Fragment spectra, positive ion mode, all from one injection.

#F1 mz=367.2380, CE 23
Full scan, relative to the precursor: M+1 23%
>40%: m/z 176.1433 [C12H18N+] / 367.2377 [C23H31N2O2+ precursor]
10-40%: m/z 190.0862 [C11H12NO2+] / 294.1852 [C20H24NO+ (loss of C3H7NO)] / 322.1799 [C21H24NO2+ (loss of C2H7N)]
Annotation: [M+H]+ of C23H30N2O2: 2-Benzyl-2-dimethylamino-1-(4-morpholinophenyl)-1-butanone, CCC(Cc1ccccc1)(C(=O)c1ccc(N2CCOCC2)cc1)N(C)C. Class: Oxazinanes. Confidence 0.93. RT 158 s.
Structure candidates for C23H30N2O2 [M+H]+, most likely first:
- 2-Benzyl-2-dimethylamino-1-(4-morpholinophenyl)-1-butanone, CCC(Cc1ccccc1)(C(=O)c1ccc(N2CCOCC2)cc1)N(C)C 0.93
- not listed 0.07

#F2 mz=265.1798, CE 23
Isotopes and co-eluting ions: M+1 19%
>40%: m/z 265.1792 [C16H25O3+ precursor]
<10%: m/z 57.0699 [C4H9+] / 58.9569 / 209.1175 [C12H17O3+ (loss of C4H8)]
Annotation: Ion formula C16H25O3+; adduct and structure open. Confidence 0.96. RT 160 s.

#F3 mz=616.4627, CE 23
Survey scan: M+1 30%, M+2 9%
>40%: m/z 117.0910 [C6H13O2+] / 175.1327 [C9H19O3+]
10-40%: m/z 233.1749 [C12H25O4+] / 291.2176 / 599.4381 [C30H63O11+ (loss of NH3)]
<10%: m/z 82.9451 / 115.0752 [C6H11O2+] / 118.9612 / 139.9375 / 193.9855 / 224.7576 / 252.0244 / 530.2861
Annotation: PPG (10), CC(O)COC(C)COC(C)COC(C)COC(C)COC(C)COC(C)COC(C)COC(C)COC(C)CO or a close isomer (C30H62O11, [M+NH4]+). Class: Organooxygen compounds. Confidence 0.91. RT 161 s.
Structure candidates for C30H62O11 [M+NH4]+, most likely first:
- PPG (10), CC(O)COC(C)COC(C)COC(C)COC(C)COC(C)COC(C)COC(C)COC(C)COC(C)CO 0.46
- CC(O)COC(C)COC(C)COC(C)COC(C)COCC(C)OCC(C)OCC(C)OCC(C)OCC(C)O 0.10
- not listed 0.44

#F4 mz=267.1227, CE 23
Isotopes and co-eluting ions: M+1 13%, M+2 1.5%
>40%: m/z 267.1224 [C14H19O5+ precursor]
10-40%: m/z 107.0491 [C7H7O+]
<10%: m/z 71.0491 [C4H7O+] / 83.0491 [C5H7O+] / 101.0597 [C5H9O2+] / 149.0598 [C9H9O2+] / 159.0803 [C11H11O+] / 161.0808 [C7H13O4+]
Annotation: Ion formula C14H19O5+; adduct and structure open. Confidence 0.99. RT 162 s.

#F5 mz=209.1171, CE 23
>40%: m/z 135.0804 [C9H11O+ (loss of C3H6O2)] / 209.1172 [C12H17O3+ precursor]
10-40%: m/z 125.0962 [C8H13O+ (loss of C4H4O2)] / 153.1276 [C10H17O+ (loss of C2O2)]
<10%: m/z 48.9791 / 83.0855 [C6H11+] / 95.0855 [C7H11+] / 107.0857 [C8H11+] / 109.1012 [C8H13+] / 131.0492 [C9H7O+ (loss of C3H10O2)] / 135.1168 [C10H15+ (loss of C2H2O3)] / 151.1481 / 167.1432 / 191.1797
Annotation: Ion formula C12H17O3+; adduct and structure open. Confidence 0.99. RT 167 s.

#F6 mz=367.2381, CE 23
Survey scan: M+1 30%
>40%: m/z 176.1434 [C12H18N+] / 367.2380 [C23H31N2O2+ precursor]
10-40%: m/z 190.0861 [C11H12NO2+] / 294.1852 [C20H24NO+ (loss of C3H7NO)] / 322.1801 [C21H24NO2+ (loss of C2H7N)]
<10%: m/z 53.0141 [C2HN2+] / 150.0469 / 228.9638
Annotation: [M+H]+ of C23H30N2O2: 2-Benzyl-2-dimethylamino-1-(4-morpholinophenyl)-1-butanone, CCC(Cc1ccccc1)(C(=O)c1ccc(N2CCOCC2)cc1)N(C)C. Class: Oxazinanes. Confidence 0.93. RT 169 s.
Structure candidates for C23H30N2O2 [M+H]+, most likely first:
- 2-Benzyl-2-dimethylamino-1-(4-morpholinophenyl)-1-butanone, CCC(Cc1ccccc1)(C(=O)c1ccc(N2CCOCC2)cc1)N(C)C 0.93
- not listed 0.07

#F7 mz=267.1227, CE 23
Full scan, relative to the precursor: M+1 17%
>40%: m/z 267.1226 [C14H19O5+ precursor]
10-40%: m/z 107.0491 [C7H7O+]
<10%: m/z 71.0492 [C4H7O+] / 81.9877 / 83.0492 [C5H7O+] / 101.0597 [C5H9O2+] / 149.0598 [C9H9O2+] / 159.0302 / 159.0805 [C11H11O+] / 161.0812 [C7H13O4+] / 202.0776 / 228.9661
Annotation: Ion formula C14H19O5+; adduct and structure open. Confidence 1.00. RT 172 s.

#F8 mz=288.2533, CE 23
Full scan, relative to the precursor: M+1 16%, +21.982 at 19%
>40%: m/z 106.0862 [C4H12NO2+] / 288.2532 [C16H34NO3+ precursor]
10-40%: m/z 88.0757 [C4H10NO+] / 227.2006 [C14H27O2+ (loss of C2H7NO)]
<10%: m/z 228.9618
Annotation: Lauryl diethanolamide, CCCCCCCCCCCC(=O)N(CCO)CCO or a close isomer (C16H33NO3, [M+H]+). Class: Fatty Acyls. Confidence 0.99. RT 176 s.
Structure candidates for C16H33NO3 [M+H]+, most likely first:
- Lauryl diethanolamide, CCCCCCCCCCCC(=O)N(CCO)CCO 0.16
- not listed 0.84

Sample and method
Organism or sample type: Homo sapiens
Instrument: Thermo Orbitrap Exploris 240
Preparation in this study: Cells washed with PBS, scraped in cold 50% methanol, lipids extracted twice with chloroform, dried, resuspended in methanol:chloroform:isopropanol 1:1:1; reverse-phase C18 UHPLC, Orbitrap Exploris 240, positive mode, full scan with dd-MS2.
Treatment: HCMV infection (TB40/E-GFP)
Material: cultured fibroblast cells
Strain: HFF-hTERT fibroblasts
Time: 72 hours post infection
Run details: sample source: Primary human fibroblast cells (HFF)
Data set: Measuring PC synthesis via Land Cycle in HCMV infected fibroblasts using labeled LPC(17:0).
